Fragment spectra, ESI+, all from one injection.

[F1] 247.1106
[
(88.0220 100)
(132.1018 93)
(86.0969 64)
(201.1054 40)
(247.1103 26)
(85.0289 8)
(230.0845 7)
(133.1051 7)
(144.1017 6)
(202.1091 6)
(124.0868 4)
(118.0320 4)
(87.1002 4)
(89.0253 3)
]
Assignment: Ion C10H19N2O3S+, likely [M+H]+ of C10H18N2O3S; structure open. Likely class: Carboxylic acids and derivatives. Observed at 1.7 min.
Structure candidates for C10H18N2O3S [M+H]+, most likely first: 3-methyl-2-(1,3-thiazolidine-4-carbonylamino)pentanoic acid, CCC(C)C(NC(=O)C1CSCN1)C(=O)O (14%); 4-methyl-2-(1,3-thiazolidine-4-carbonylamino)pentanoic acid, CC(C)CC(NC(=O)C1CSCN1)C(=O)O (5%); other (81%)

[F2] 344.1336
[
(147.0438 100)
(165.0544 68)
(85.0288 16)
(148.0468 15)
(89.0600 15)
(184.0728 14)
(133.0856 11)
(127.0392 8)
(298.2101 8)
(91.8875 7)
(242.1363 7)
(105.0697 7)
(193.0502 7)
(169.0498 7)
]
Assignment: Ion C15H22NO8+, likely [M+NH4]+ of C15H18O8; structure open. Likely class: Organooxygen compounds. Observed at 2.1 min.
Structure candidates for C15H18O8 [M+NH4]+, most likely first: O=C(O)C=Cc1ccc(OC2OC(CO)C(O)C(O)C2O)cc1 (30%); Coumaroyl Hexoside, O=C(C=Cc1ccc(O)cc1)OC1OC(CO)C(O)C(O)C1O (8%); O=C(O)C=Cc1ccccc1OC1OC(CO)C(O)C(O)C1O (5%); other (57%)

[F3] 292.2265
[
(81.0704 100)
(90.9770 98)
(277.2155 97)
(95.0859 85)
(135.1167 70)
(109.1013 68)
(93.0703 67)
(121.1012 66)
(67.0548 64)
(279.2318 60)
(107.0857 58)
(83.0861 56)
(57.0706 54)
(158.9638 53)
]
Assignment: Ion formula C18H30NO2+; adduct and structure open. This ion alone may not settle the call. Observed at 4.1 min.

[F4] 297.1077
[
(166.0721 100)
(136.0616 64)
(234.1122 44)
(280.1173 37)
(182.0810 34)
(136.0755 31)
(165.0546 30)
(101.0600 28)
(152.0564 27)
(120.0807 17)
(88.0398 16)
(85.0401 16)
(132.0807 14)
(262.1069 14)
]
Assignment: Ion C13H17N2O6+, likely [M+H]+ of C13H16N2O6; structure open. Likely class: Carboxylic acids and derivatives. Observed at 0.5 min.
Structure candidates for C13H16N2O6 [M+H]+, most likely first: Aspartyltyrosine, NC(CC(=O)O)C(=O)NC(Cc1ccc(O)cc1)C(=O)O (49%); other (51%)

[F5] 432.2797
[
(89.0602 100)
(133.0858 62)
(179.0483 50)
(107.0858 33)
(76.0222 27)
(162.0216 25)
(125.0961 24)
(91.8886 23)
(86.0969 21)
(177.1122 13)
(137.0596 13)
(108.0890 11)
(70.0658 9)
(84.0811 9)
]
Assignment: Ion formula C18H42NO10+; adduct and structure open. Likely class: Organooxygen compounds. Observed at 2.5 min.

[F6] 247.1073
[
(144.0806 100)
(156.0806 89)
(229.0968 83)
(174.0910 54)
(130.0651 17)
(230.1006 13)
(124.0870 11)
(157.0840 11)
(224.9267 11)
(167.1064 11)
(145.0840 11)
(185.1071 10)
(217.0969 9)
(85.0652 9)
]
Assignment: Ion C13H15N2O3+, likely [M+H]+ of C13H14N2O3; structure open. Observed at 1.5 min.
Structure candidates for C13H14N2O3 [M+H]+, most likely first: O=C(O)C1Cc2c([nH]c3ccccc23)C(CO)N1 (48%); O=C(O)C1Cc2c([nH]c3ccccc23)CN1CO (4%); other (48%)

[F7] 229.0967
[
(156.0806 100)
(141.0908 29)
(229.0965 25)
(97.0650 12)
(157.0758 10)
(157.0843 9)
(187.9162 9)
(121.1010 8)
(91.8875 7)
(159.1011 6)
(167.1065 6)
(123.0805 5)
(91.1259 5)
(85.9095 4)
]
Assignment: Best ion formula, uncertain: C13H13N2O2+. Observed at 1.5 min.

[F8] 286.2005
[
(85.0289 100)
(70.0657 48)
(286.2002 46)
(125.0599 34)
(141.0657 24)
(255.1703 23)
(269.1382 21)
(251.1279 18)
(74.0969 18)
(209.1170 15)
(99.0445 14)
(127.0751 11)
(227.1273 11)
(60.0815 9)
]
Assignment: Level 3: CAR 8:1 | C15H27NO4 | [M+H]+. Observed at 3.1 min.

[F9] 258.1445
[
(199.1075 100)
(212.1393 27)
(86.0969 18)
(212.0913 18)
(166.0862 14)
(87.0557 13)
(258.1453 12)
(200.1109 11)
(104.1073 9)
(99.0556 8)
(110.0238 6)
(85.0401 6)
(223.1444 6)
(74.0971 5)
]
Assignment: Ion C11H20N3O4+, likely [M+H]+ of C11H19N3O4; structure open. Likely class: Carboxylic acids and derivatives. Observed at 1.1 min.

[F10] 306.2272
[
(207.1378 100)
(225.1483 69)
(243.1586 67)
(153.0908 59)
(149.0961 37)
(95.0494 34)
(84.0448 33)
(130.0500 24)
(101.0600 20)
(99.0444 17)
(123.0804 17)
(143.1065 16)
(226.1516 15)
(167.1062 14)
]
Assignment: Ion formula C15H32NO5+; adduct and structure open. Observed at 2.4 min.

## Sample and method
Source: Homo sapiens
Acquired on: Q Exactive
Study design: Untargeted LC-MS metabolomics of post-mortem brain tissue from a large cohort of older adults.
Material: brain tissue
Data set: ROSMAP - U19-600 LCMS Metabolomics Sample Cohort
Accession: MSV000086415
